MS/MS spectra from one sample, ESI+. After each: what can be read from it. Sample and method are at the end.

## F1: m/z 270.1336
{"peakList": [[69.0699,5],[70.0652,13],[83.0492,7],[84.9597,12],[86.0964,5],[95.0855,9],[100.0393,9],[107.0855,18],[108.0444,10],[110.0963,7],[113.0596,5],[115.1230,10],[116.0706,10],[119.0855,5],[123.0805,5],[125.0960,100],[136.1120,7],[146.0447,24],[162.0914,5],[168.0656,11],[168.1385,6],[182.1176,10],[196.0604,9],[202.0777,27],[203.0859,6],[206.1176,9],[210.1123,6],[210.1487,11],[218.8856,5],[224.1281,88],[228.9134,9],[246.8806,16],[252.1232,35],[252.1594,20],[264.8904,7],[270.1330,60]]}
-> Composition C13H20NO5+; not identified further. (p = 1.00). RT = 2.8 min

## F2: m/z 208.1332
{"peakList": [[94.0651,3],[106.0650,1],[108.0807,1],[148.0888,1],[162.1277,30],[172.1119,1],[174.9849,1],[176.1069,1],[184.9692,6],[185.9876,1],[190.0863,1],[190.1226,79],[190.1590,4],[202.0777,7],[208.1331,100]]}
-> Composition C12H18NO2+; not identified further. (p = 1.00). RT = 2.7 min

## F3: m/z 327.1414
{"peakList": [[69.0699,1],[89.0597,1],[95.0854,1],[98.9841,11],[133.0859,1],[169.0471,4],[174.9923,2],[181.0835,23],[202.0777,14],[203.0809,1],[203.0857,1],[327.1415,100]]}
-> Ion C14H24NaO7+, likely [M+Na]+ of C14H24O7; structure open. (p = 0.99). RT = 2.7 min

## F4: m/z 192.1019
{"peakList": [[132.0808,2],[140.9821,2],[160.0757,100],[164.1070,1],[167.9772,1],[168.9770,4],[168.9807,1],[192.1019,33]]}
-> Composition C11H14NO2+; not identified further. (p = 1.00). RT = 2.8 min

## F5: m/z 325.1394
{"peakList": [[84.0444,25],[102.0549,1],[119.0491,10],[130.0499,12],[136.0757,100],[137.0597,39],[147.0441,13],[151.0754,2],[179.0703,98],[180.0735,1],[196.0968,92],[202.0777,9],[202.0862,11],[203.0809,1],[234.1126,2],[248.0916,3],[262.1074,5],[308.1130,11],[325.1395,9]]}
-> Peaks explained: 196.0968 C10H14NO3+, 179.0703 C10H11O3+, 137.0597 C8H9O2+, 136.0757 C8H10NO+. Level 3: related to the [M+H]+ ion of Glutamyltyrosine, NC(CCC(=O)NC(Cc1ccc(O)cc1)C(=O)O)C(=O)O, with +CH2 (+14.0157 Da). Likely C15H20N2O6, observed as [M+H]+. Most simply one more CH2 (methylated form or homolog), position undetermined. RT = 2.8 min

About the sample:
Source given for the study: environmental samples
Study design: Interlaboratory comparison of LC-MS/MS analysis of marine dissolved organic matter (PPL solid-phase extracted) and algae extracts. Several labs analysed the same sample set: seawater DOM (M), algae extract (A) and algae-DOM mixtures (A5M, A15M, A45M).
This injection: method: laboratory 19; material: algae extract; extract: PPL solid-phase extraction
Study: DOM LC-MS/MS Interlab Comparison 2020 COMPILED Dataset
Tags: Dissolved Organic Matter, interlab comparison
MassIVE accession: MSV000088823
